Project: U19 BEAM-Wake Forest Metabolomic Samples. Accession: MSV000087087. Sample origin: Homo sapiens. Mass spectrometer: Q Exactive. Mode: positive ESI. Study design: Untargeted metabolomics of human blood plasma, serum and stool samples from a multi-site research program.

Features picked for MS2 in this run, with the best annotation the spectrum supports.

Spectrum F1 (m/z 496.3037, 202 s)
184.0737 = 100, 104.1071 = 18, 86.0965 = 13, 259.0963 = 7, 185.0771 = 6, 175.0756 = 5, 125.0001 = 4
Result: [M+H]+ of PC 15:0, C23H46NO8P.
Assigned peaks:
  86.0965 = C5H12N+
  104.1071 = C5H14NO+
  125.0001 = C2H6O4P+
  175.0756 = C11H11O2+
  184.0737 = C5H15NO4P+
  259.0963 = C15H15O4+

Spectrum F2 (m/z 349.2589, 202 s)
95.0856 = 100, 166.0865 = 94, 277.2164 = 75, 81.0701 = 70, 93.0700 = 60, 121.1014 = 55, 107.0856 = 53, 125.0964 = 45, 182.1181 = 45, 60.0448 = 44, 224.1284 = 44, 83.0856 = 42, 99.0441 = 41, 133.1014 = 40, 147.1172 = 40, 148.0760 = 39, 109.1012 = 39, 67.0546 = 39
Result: Ion C18H37O6+, likely [M+H]+ of C18H36O6; structure open. Class: Fatty Acyls.
Assigned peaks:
  67.0546 = C5H7+
  81.0701 = C6H9+
  83.0856 = C6H11+
  93.0700 = C7H9+
  95.0856 = C7H11+
  99.0441 = C5H7O2+
  107.0856 = C8H11+
  109.1012 = C8H13+
  121.1014 = C9H13+
  125.0964 = C8H13O+
  133.1014 = C10H13+
  147.1172 = C11H15+
  277.2164 = C18H29O2+ loss of H8O4
Structure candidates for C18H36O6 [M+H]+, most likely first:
  9,10,12,13-Tetrahydroxyoctadecanoic acid, CCCCCC(O)C(O)CC(O)C(O)CCCCCCCC(=O)O 0.19
  O=C(O)CCCCCCCC(O)CCC(O)C(O)CCCCCO (in silico) 0.05
  not listed 0.76

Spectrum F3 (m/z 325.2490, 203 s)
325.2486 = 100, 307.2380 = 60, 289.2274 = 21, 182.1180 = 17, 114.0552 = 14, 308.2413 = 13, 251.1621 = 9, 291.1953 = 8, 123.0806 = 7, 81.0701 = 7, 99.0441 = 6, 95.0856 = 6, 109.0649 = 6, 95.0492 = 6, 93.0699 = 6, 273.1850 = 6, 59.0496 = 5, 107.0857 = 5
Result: The ion is C18H33N2O3+.
Assigned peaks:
  59.0496 = C3H7O+
  81.0701 = C6H9+
  93.0699 = C7H9+
  95.0492 = C6H7O+
  95.0856 = C7H11+
  99.0441 = C5H7O2+
  107.0857 = C8H11+
  109.0649 = C7H9O+
  114.0552 = C5H8NO2+
  123.0806 = C8H11O+
  182.1180 = C10H16NO2+ loss of C8H17NO
  289.2274 = C18H29N2O+ loss of 2 H2O
  307.2380 = C18H31N2O2+ loss of H2O
  325.2486 = C18H33N2O3+ precursor

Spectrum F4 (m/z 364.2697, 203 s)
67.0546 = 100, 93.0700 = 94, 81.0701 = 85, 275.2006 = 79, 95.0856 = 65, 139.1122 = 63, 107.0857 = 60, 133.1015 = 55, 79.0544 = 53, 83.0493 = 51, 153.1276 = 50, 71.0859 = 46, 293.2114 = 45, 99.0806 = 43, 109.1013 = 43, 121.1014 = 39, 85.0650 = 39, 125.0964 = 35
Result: Ion C18H38NO6+, likely [M+NH4]+ of C18H34O6; structure open.
Assigned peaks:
  67.0546 = C5H7+
  71.0859 = C5H11+
  79.0544 = C6H7+
  81.0701 = C6H9+
  83.0493 = C5H7O+
  85.0650 = C5H9O+
  93.0700 = C7H9+
  95.0856 = C7H11+
  99.0806 = C6H11O+
  107.0857 = C8H11+
  109.1013 = C8H13+
  121.1014 = C9H13+
  125.0964 = C8H13O+
  133.1015 = C10H13+
  139.1122 = C9H15O+
  153.1276 = C10H17O+
  275.2006 = C18H27O2+ loss of H11NO4
  293.2114 = C18H29O3+ loss of H9NO3

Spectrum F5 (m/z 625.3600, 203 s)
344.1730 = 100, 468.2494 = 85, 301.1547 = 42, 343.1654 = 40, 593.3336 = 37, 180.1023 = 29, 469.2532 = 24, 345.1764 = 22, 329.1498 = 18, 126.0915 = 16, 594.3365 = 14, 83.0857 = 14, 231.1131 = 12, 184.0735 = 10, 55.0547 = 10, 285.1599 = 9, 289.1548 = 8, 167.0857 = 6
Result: Ion C34H49N4O7+, likely [M+H]+ of C34H48N4O7; structure open. Class: Tetrapyrroles and derivatives.
Assigned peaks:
  55.0547 = C4H7+
  83.0857 = C6H11+
  126.0915 = C7H12NO+
  167.0857 = C13H11+
  180.1023 = C10H14NO2+
  184.0735 = C9H12O4+•
  231.1131 = C13H15N2O2+
  285.1599 = C17H21N2O2+
  289.1548 = C16H21N2O3+
  301.1547 = C17H21N2O3+
  329.1498 = C18H21N2O4+
  343.1654 = C19H23N2O4+
  344.1730 = C19H24N2O4+•
  468.2494 = C26H34N3O5+ loss of C8H15NO2
  593.3336 = C33H45N4O6+ loss of CH4O

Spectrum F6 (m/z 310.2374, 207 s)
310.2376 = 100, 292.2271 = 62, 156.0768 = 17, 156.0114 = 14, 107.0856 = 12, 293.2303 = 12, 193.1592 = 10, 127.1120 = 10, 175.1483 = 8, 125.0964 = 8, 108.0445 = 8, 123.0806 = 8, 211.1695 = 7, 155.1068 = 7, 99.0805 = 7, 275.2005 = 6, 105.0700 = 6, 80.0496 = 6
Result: The ion is C18H32NO3+.
Assigned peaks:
  99.0805 = C6H11O+
  105.0700 = C8H9+
  107.0856 = C8H11+
  123.0806 = C8H11O+ loss of C10H21NO2
  125.0964 = C8H13O+ loss of C10H19NO2
  127.1120 = C8H15O+ loss of C10H17NO2
  155.1068 = C9H15O2+ loss of C9H17NO
  175.1483 = C13H19+ loss of C5H13NO3
  193.1592 = C13H21O+ loss of C5H11NO2
  211.1695 = C13H23O2+ loss of C5H9NO
  275.2005 = C18H27O2+ loss of H2O + NH3
  292.2271 = C18H30NO2+ loss of H2O
  310.2376 = C18H32NO3+ precursor

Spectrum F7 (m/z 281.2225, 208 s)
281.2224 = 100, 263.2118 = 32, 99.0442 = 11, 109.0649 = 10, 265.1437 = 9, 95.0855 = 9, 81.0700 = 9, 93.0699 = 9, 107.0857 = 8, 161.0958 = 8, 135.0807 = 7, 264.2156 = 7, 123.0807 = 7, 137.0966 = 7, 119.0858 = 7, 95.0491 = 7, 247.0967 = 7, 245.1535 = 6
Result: Ion C16H29N2O2+, likely [M+H]+ of C16H28N2O2; structure open.
Assigned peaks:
  81.0700 = C6H9+
  93.0699 = C7H9+ loss of C9H20N2O2
  95.0491 = C6H7O+ loss of C10H22N2O
  95.0855 = C7H11+ loss of C9H18N2O2
  99.0442 = C5H7O2+ loss of C11H22N2
  107.0857 = C8H11+ loss of C8H18N2O2
  109.0649 = C7H9O+ loss of C9H20N2O
  119.0858 = C9H11+ loss of C7H18N2O2
  123.0807 = C8H11O+ loss of C8H18N2O
  135.0807 = C9H11O+ loss of C7H18N2O
  137.0966 = C9H13O+ loss of C7H16N2O
  263.2118 = C16H27N2O+ loss of H2O
  281.2224 = C16H29N2O2+ precursor

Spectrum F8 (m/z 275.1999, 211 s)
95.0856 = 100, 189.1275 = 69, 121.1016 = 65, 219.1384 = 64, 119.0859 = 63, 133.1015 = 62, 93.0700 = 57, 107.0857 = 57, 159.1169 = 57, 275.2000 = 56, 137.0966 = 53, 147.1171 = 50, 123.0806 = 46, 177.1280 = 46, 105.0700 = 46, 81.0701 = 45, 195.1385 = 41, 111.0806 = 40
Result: The ion is C18H27O2+.
Assigned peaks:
  81.0701 = C6H9+ loss of C12H18O2
  93.0700 = C7H9+ loss of C11H18O2
  95.0856 = C7H11+ loss of C11H16O2
  105.0700 = C8H9+ loss of C10H18O2
  107.0857 = C8H11+ loss of C10H16O2
  111.0806 = C7H11O+ loss of C11H16O
  119.0859 = C9H11+ loss of C9H16O2
  121.1016 = C9H13+ loss of C9H14O2
  123.0806 = C8H11O+ loss of C10H16O
  133.1015 = C10H13+ loss of C8H14O2
  137.0966 = C9H13O+ loss of C9H14O
  147.1171 = C11H15+ loss of C7H12O2
  159.1169 = C12H15+ loss of C6H12O2
  177.1280 = C12H17O+ loss of C6H10O
  189.1275 = C13H17O+ loss of C5H10O
  195.1385 = C12H19O2+ loss of C6H8
  219.1384 = C14H19O2+ loss of C4H8
  275.2000 = C18H27O2+ precursor

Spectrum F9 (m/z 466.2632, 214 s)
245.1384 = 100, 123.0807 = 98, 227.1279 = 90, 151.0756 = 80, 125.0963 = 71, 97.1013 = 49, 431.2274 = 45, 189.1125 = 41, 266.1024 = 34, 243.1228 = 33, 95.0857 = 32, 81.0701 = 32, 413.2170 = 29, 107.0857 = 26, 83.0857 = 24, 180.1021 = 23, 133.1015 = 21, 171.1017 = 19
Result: The ion is C21H40NO10+.
Assigned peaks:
  81.0701 = C6H9+
  83.0857 = C6H11+
  95.0857 = C7H11+
  97.1013 = C7H13+
  107.0857 = C8H11+
  123.0807 = C8H11O+
  125.0963 = C8H13O+
  133.1015 = C10H13+
  151.0756 = C9H11O2+
  171.1017 = C9H15O3+
  180.1021 = C10H14NO2+
  189.1125 = C9H17O4+
  227.1279 = C12H19O4+
  243.1228 = C12H19O5+
  245.1384 = C12H21O5+
  413.2170 = C21H33O8+ loss of 2 H2O + NH3
  431.2274 = C21H35O9+ loss of H2O + NH3

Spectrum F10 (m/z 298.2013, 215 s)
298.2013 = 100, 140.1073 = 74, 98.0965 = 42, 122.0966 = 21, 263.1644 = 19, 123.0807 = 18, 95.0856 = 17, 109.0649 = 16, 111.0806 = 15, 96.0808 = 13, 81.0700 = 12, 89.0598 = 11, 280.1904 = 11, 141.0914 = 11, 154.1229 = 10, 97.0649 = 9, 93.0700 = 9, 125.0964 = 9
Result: The ion is C16H28NO4+.
Assigned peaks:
  81.0700 = C6H9+
  93.0700 = C7H9+
  95.0856 = C7H11+
  97.0649 = C6H9O+
  109.0649 = C7H9O+ loss of C9H19NO3
  111.0806 = C7H11O+ loss of C9H17NO3
  123.0807 = C8H11O+ loss of C8H17NO3
  125.0964 = C8H13O+ loss of C8H15NO3
  141.0914 = C8H13O2+ loss of C8H15NO2
  154.1229 = C9H16NO+ loss of C7H12O3
  263.1644 = C16H23O3+ loss of H2O + NH3
  280.1904 = C16H26NO3+ loss of H2O
  298.2013 = C16H28NO4+ precursor

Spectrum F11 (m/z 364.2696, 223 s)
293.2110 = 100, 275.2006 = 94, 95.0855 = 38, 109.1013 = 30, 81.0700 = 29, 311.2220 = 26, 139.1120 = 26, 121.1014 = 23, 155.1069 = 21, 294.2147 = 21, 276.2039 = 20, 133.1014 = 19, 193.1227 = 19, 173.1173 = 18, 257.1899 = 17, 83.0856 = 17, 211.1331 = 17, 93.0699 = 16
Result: Ion C18H38NO6+, likely [M+NH4]+ of C18H34O6; structure open.
Assigned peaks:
  81.0700 = C6H9+
  83.0856 = C6H11+
  93.0699 = C7H9+
  95.0855 = C7H11+
  109.1013 = C8H13+
  121.1014 = C9H13+
  133.1014 = C10H13+
  139.1120 = C9H15O+
  155.1069 = C9H15O2+
  173.1173 = C9H17O3+ loss of C9H21NO3
  193.1227 = C12H17O2+ loss of C6H21NO4
  275.2006 = C18H27O2+ loss of H11NO4
  293.2110 = C18H29O3+ loss of H9NO3
  311.2220 = C18H31O4+ loss of 2 H2O + NH3
Structure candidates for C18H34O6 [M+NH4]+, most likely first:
  Phloionic acid, O=C(O)CCCCCCCC(O)C(O)CCCCCCCC(=O)O 0.30
  not listed 0.70

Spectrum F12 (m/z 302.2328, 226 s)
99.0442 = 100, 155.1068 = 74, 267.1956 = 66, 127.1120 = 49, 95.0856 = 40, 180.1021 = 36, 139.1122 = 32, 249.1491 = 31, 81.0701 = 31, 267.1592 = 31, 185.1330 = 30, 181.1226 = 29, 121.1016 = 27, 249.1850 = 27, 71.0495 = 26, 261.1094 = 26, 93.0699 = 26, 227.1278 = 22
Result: Ion C16H32NO4+, likely [M+NH4]+ of C16H28O4; structure open.
Assigned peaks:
  71.0495 = C4H7O+
  81.0701 = C6H9+
  93.0699 = C7H9+
  95.0856 = C7H11+
  99.0442 = C5H7O2+
  121.1016 = C9H13+ loss of C7H19NO4
  127.1120 = C8H15O+ loss of C8H17NO3
  139.1122 = C9H15O+ loss of C7H17NO3
  155.1068 = C9H15O2+ loss of C7H17NO2
  185.1330 = C14H17+ loss of C2H15NO4
  249.1850 = C16H25O2+ loss of 2 H2O + NH3
  267.1956 = C16H27O3+ loss of H2O + NH3

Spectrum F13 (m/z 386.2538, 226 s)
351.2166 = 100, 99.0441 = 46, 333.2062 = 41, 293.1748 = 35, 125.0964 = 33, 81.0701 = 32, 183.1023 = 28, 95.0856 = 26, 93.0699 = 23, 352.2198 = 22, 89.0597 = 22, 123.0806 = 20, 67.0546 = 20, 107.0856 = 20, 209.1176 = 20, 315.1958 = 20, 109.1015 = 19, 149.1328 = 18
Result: Ion C20H36NO6+, likely [M+NH4]+ of C20H32O6; structure open.
Assigned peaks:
  67.0546 = C5H7+
  81.0701 = C6H9+
  89.0597 = C4H9O2+
  93.0699 = C7H9+
  95.0856 = C7H11+
  99.0441 = C5H7O2+
  107.0856 = C8H11+
  109.1015 = C8H13+
  123.0806 = C8H11O+
  125.0964 = C8H13O+
  149.1328 = C11H17+
  183.1023 = C10H15O3+
  209.1176 = C12H17O3+ loss of C8H19NO3
  293.1748 = C17H25O4+ loss of C3H11NO2
  315.1958 = C20H27O3+ loss of H9NO3
  333.2062 = C20H29O4+ loss of 2 H2O + NH3
  351.2166 = C20H31O5+ loss of H2O + NH3

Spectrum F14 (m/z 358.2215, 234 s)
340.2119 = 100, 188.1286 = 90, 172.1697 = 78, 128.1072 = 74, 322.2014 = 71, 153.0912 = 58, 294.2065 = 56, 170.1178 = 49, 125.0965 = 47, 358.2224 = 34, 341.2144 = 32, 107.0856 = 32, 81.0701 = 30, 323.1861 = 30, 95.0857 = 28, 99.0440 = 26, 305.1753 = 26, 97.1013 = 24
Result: The ion is C18H32NO6+. Class: Fatty Acyls.
Assigned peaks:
  81.0701 = C6H9+
  95.0857 = C7H11+
  97.1013 = C7H13+
  99.0440 = C5H7O2+
  107.0856 = C8H11+
  125.0965 = C8H13O+
  128.1072 = C7H14NO+
  153.0912 = C9H13O2+
  170.1178 = C9H16NO2+ loss of C9H16O4
  172.1697 = C10H22NO+ loss of C8H10O5
  188.1286 = C9H18NO3+ loss of C9H14O3
  294.2065 = C17H28NO3+ loss of CH2O2 + H2O
  305.1753 = C18H25O4+ loss of 2 H2O + NH3
  322.2014 = C18H28NO4+ loss of 2 H2O
  323.1861 = C18H27O5+ loss of H2O + NH3
  340.2119 = C18H30NO5+ loss of H2O
  358.2224 = C18H32NO6+ precursor

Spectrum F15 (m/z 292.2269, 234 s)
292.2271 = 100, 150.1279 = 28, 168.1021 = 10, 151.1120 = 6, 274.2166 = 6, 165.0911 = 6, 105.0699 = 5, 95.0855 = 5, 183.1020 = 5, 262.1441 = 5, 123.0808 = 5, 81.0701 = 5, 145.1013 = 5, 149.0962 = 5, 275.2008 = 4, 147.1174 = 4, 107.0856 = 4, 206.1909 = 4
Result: The ion is C18H30NO2+.
Assigned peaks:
  81.0701 = C6H9+
  95.0855 = C7H11+ loss of C11H19NO2
  105.0699 = C8H9+ loss of C10H21NO2
  107.0856 = C8H11+ loss of C10H19NO2
  123.0808 = C8H11O+ loss of C10H19NO
  145.1013 = C11H13+ loss of C7H17NO2
  147.1174 = C11H15+ loss of C7H15NO2
  149.0962 = C10H13O+ loss of C8H17NO
  150.1279 = C10H16N+ loss of C8H14O2
  151.1120 = C10H15O+ loss of C8H15NO
  165.0911 = C10H13O2+ loss of C8H17N
  168.1021 = C9H14NO2+ loss of C9H16
  206.1909 = C14H24N+ loss of C4H6O2
  274.2166 = C18H28NO+ loss of H2O
  275.2008 = C18H27O2+ loss of NH3
  292.2271 = C18H30NO2+ precursor

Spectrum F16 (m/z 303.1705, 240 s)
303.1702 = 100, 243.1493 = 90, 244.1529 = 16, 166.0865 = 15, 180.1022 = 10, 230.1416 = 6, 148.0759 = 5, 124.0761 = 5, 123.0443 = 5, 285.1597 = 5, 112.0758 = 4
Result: The ion is C17H23N2O3+. Class: Tetrapyrroles and derivatives.
Assigned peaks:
  112.0758 = C6H10NO+ loss of C11H13NO2
  123.0443 = C7H7O2+ loss of C10H16N2O
  124.0761 = C7H10NO+ loss of C10H13NO2
  148.0759 = C9H10NO+ loss of C8H13NO2
  166.0865 = C9H12NO2+ loss of C8H11NO
  180.1022 = C10H14NO2+ loss of C7H9NO
  243.1493 = C15H19N2O+ loss of C2H4O2
  285.1597 = C17H21N2O2+ loss of H2O
  303.1702 = C17H23N2O3+ precursor

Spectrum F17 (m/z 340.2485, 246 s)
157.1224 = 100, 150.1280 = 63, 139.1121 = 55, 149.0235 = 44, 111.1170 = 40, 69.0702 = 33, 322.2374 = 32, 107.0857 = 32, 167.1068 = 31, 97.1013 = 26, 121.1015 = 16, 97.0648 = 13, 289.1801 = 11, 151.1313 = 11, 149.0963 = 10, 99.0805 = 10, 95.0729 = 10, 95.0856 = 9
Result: The ion is C19H34NO4+.
Assigned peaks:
  69.0702 = C5H9+
  95.0856 = C7H11+
  97.0648 = C6H9O+
  97.1013 = C7H13+
  99.0805 = C6H11O+
  107.0857 = C8H11+
  111.1170 = C8H15+
  121.1015 = C9H13+
  139.1121 = C9H15O+
  149.0235 = C8H5O3+ loss of C11H29NO
  149.0963 = C10H13O+ loss of C9H21NO3
  150.1280 = C10H16N+ loss of C9H18O4
  157.1224 = C9H17O2+ loss of C10H17NO2
  167.1068 = C10H15O2+ loss of C9H19NO2
  322.2374 = C19H32NO3+ loss of H2O

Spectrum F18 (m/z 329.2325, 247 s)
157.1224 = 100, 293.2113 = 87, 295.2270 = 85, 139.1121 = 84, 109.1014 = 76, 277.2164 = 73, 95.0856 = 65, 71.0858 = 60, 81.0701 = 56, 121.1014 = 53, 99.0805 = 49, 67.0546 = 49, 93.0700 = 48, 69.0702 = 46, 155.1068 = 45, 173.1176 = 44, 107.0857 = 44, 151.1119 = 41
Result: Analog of FA 18:3;O; mass difference +34.0055, +H2O2. So [M+H]+ of C18H32O5. Treat the relationship as a lead only.
Assigned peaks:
  67.0546 = C5H7+
  69.0702 = C5H9+
  71.0858 = C5H11+
  81.0701 = C6H9+
  93.0700 = C7H9+
  95.0856 = C7H11+
  99.0805 = C6H11O+
  107.0857 = C8H11+
  109.1014 = C8H13+
  121.1014 = C9H13+
  151.1119 = C10H15O+ loss of C8H18O4
  155.1068 = C9H15O2+ loss of C9H18O3
  157.1224 = C9H17O2+ loss of C9H16O3

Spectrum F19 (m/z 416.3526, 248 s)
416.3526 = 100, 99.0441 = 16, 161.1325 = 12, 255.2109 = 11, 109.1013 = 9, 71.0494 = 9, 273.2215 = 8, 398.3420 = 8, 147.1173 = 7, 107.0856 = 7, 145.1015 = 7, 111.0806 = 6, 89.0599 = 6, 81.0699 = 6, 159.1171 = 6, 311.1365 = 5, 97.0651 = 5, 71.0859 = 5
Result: Tomatidine, CC1CCC2(NC1)OC1CC3C4CCC5CC(O)CCC5(C)C4CCC3(C)C1C2C or a close isomer (C27H45NO2, [M+H]+).
Assigned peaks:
  71.0494 = C4H7O+
  71.0859 = C5H11+
  81.0699 = C6H9+
  97.0651 = C6H9O+
  99.0441 = C5H7O2+
  107.0856 = C8H11+
  109.1013 = C8H13+
  111.0806 = C7H11O+
  145.1015 = C11H13+
  147.1173 = C11H15+
  159.1171 = C12H15+
  161.1325 = C12H17+
  255.2109 = C19H27+ loss of C8H19NO2
  273.2215 = C19H29O+ loss of C8H17NO
  398.3420 = C27H44NO+ loss of H2O
  416.3526 = C27H46NO2+ precursor
Structure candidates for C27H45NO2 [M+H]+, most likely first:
  Tomatidine, CC1CCC2(NC1)OC1CC3C4CCC5CC(O)CCC5(C)C4CCC3(C)C1C2C 0.46
  CC1=C(CCC(C)CN)OC2CC3C4CCC5CC(O)CCC5(C)C4CCC3(C)C12 0.17
  Jurubidine, CC1CCC2(OC1)OC1CC3C4CCC5CC(N)CCC5(C)C4CCC3(C)C1C2C 0.05
  not listed 0.32

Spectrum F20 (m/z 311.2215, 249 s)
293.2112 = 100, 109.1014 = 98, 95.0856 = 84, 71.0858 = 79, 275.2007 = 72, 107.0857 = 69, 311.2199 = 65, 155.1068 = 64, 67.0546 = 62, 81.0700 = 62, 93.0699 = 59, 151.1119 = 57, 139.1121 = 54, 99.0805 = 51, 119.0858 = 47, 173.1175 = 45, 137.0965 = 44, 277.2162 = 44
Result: No annotation.

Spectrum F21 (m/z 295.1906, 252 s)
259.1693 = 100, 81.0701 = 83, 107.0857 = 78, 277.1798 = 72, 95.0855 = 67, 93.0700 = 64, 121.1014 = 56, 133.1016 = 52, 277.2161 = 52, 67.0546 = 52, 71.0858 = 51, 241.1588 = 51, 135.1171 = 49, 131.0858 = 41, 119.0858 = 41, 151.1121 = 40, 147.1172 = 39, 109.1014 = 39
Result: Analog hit: FA 18:2;O3 | [M+H-H2O]+ | delta -16.0313 | -CH4. That gives C17H27O4+. The formula is firmer than the structure.
Assigned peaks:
  67.0546 = C5H7+
  81.0701 = C6H9+
  93.0700 = C7H9+
  95.0855 = C7H11+
  107.0857 = C8H11+ loss of C9H16O4
  109.1014 = C8H13+ loss of C9H14O4
  119.0858 = C9H11+ loss of C8H16O4
  121.1014 = C9H13+ loss of C8H14O4
  131.0858 = C10H11+ loss of C7H16O4
  133.1016 = C10H13+ loss of C7H14O4
  135.1171 = C10H15+ loss of C7H12O4
  147.1172 = C11H15+ loss of C6H12O4
  151.1121 = C10H15O+ loss of C7H12O3
  241.1588 = C17H21O+ loss of 3 H2O
  259.1693 = C17H23O2+ loss of 2 H2O
  277.1798 = C17H25O3+ loss of H2O

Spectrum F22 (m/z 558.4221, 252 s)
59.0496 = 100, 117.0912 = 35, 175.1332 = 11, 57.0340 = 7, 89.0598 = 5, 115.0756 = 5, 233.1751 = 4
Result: Best structure, with high confidence: PPG (9), CC(O)COC(C)COC(C)COC(C)COC(C)COC(C)COC(C)COC(C)COC(C)CO (C27H56O10, [M+NH4]+). Class: Organooxygen compounds.
Assigned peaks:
  57.0340 = C3H5O+
  59.0496 = C3H7O+
  89.0598 = C4H9O2+ (piece *COC(C)CO)
  115.0756 = C6H11O2+
  117.0912 = C6H13O2+
  175.1332 = C9H19O3+
  233.1751 = C12H25O4+
Structure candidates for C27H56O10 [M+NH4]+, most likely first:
  PPG (9), CC(O)COC(C)COC(C)COC(C)COC(C)COC(C)COC(C)COC(C)COC(C)CO 0.96
  not listed 0.04

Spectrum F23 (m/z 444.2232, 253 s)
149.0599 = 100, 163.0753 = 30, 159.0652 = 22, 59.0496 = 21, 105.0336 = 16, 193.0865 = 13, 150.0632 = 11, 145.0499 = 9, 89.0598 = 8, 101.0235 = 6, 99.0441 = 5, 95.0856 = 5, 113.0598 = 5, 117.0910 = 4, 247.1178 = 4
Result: Ion C21H34NO9+, likely [M+NH4]+ of C21H30O9; structure open. Class: Benzene and substituted derivatives.
Assigned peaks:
  59.0496 = C3H7O+
  89.0598 = C4H9O2+
  95.0856 = C7H11+
  99.0441 = C5H7O2+
  101.0235 = C4H5O3+
  105.0336 = C7H5O+
  113.0598 = C6H9O2+
  117.0910 = C6H13O2+
  145.0499 = C6H9O4+
  149.0599 = C9H9O2+
  159.0652 = C7H11O4+
  163.0753 = C10H11O2+
  193.0865 = C11H13O3+
  247.1178 = C11H19O6+ loss of C10H15NO3

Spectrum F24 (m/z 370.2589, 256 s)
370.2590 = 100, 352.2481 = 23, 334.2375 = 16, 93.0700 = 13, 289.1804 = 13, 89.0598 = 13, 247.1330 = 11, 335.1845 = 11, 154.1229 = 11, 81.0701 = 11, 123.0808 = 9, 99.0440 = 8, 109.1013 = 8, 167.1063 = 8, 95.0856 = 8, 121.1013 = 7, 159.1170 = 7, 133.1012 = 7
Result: The ion is C20H36NO5+.
Assigned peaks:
  81.0701 = C6H9+
  93.0700 = C7H9+
  95.0856 = C7H11+
  99.0440 = C5H7O2+
  109.1013 = C8H13+
  121.1013 = C9H13+
  123.0808 = C8H11O+
  133.1012 = C10H13+
  154.1229 = C9H16NO+
  159.1170 = C12H15+
  167.1063 = C10H15O2+
  289.1804 = C18H25O3+ loss of C2H11NO2
  334.2375 = C20H32NO3+ loss of 2 H2O
  352.2481 = C20H34NO4+ loss of H2O
  370.2590 = C20H36NO5+ precursor

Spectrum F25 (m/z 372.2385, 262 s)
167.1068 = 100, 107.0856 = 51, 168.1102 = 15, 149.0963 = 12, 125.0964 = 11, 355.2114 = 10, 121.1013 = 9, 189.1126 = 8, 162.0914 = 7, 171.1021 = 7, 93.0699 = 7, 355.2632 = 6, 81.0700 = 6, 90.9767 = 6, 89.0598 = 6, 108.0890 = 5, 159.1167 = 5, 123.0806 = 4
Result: The ion is C19H34NO6+.
Assigned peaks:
  81.0700 = C6H9+
  89.0598 = C4H9O2+
  93.0699 = C7H9+
  107.0856 = C8H11+
  121.1013 = C9H13+
  123.0806 = C8H11O+
  125.0964 = C8H13O+
  149.0963 = C10H13O+
  159.1167 = C12H15+
  162.0914 = C10H12NO+
  167.1068 = C10H15O2+
  171.1021 = C9H15O3+
  189.1126 = C9H17O4+ loss of C10H17NO2
  355.2114 = C19H31O6+ loss of NH3

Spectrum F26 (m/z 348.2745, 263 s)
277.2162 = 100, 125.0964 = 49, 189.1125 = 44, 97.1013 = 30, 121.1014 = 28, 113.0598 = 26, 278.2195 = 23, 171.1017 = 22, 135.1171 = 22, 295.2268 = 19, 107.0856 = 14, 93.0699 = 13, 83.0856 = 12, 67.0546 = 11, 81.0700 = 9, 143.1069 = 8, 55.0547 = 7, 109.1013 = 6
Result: Ion C18H38NO5+, likely [M+NH4]+ of C18H34O5; structure open.
Assigned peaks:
  55.0547 = C4H7+
  67.0546 = C5H7+
  81.0700 = C6H9+
  83.0856 = C6H11+
  93.0699 = C7H9+
  97.1013 = C7H13+
  107.0856 = C8H11+
  109.1013 = C8H13+
  113.0598 = C6H9O2+
  121.1014 = C9H13+
  125.0964 = C8H13O+
  135.1171 = C10H15+
  143.1069 = C8H15O2+
  171.1017 = C9H15O3+ loss of C9H23NO2
  189.1125 = C9H17O4+ loss of C9H21NO
  277.2162 = C18H29O2+ loss of H9NO3
  295.2268 = C18H31O3+ loss of 2 H2O + NH3

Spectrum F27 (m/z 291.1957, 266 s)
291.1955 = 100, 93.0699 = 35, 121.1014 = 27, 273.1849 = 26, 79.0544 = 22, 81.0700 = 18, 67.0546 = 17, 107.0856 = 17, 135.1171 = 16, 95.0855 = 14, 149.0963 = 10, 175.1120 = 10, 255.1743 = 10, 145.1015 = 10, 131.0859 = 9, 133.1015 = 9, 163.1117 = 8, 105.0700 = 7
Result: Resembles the [M+H-H2O]+ spectrum of FA 18:3;O (m/z 277.2162); the precursor differs by +O -H2. That gives C18H27O3+. Likely change: CH2 oxidized to a carbonyl. The scaffold is a hypothesis.
Assigned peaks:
  67.0546 = C5H7+
  79.0544 = C6H7+
  81.0700 = C6H9+
  93.0699 = C7H9+ loss of C11H18O3
  95.0855 = C7H11+ loss of C11H16O3
  105.0700 = C8H9+ loss of C10H18O3
  107.0856 = C8H11+ loss of C10H16O3
  121.1014 = C9H13+ loss of C9H14O3
  131.0859 = C10H11+ loss of C8H16O3
  133.1015 = C10H13+ loss of C8H14O3
  135.1171 = C10H15+ loss of C8H12O3
  145.1015 = C11H13+ loss of C7H14O3
  149.0963 = C10H13O+ loss of C8H14O2
  163.1117 = C11H15O+ loss of C7H12O2
  175.1120 = C12H15O+ loss of C6H12O2
  255.1743 = C18H23O+ loss of 2 H2O
  273.1849 = C18H25O2+ loss of H2O
  291.1955 = C18H27O3+ precursor

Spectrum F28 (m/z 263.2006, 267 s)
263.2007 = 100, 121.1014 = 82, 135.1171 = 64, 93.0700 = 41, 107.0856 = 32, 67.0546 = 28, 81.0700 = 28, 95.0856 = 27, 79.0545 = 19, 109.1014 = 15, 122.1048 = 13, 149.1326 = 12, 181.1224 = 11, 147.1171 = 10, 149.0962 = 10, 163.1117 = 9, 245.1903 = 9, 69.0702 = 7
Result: The ion is C17H27O2+.
Assigned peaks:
  67.0546 = C5H7+ loss of C12H20O2
  69.0702 = C5H9+ loss of C12H18O2
  79.0545 = C6H7+ loss of C11H20O2
  81.0700 = C6H9+ loss of C11H18O2
  93.0700 = C7H9+ loss of C10H18O2
  95.0856 = C7H11+ loss of C10H16O2
  107.0856 = C8H11+ loss of C9H16O2
  109.1014 = C8H13+ loss of C9H14O2
  121.1014 = C9H13+ loss of C8H14O2
  135.1171 = C10H15+ loss of C7H12O2
  147.1171 = C11H15+ loss of C6H12O2
  149.0962 = C10H13O+ loss of C7H14O
  149.1326 = C11H17+ loss of C6H10O2
  163.1117 = C11H15O+ loss of C6H12O
  181.1224 = C11H17O2+ loss of C6H10
  245.1903 = C17H25O+ loss of H2O
  263.2007 = C17H27O2+ precursor

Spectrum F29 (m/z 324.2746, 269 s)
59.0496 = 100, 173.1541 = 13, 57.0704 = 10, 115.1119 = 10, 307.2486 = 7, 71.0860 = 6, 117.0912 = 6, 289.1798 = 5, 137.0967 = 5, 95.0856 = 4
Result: Ion C16H38NO5+, likely [M+NH4]+ of C16H34O5; structure open.
Assigned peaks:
  57.0704 = C4H9+
  59.0496 = C3H7O+
  71.0860 = C5H11+
  95.0856 = C7H11+
  115.1119 = C7H15O+
  117.0912 = C6H13O2+
  137.0967 = C9H13O+ loss of C7H25NO4
  173.1541 = C10H21O2+ loss of C6H17NO3
  307.2486 = C16H35O5+ loss of NH3
Structure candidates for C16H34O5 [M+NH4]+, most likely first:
  3-[3-[3-(3-butoxypropoxy)propoxy]propoxy]propan-1-ol, CCCCOCCCOCCCOCCCOCCCO 0.30
  CCCCOCC(C)OCC(C)OCC(C)OCC(C)O 0.20
  2-[2-[2-(2-butoxypropoxy)propoxy]propoxy]propan-1-ol, CCCCOC(C)COC(C)COC(C)COC(C)CO 0.03
  not listed 0.47
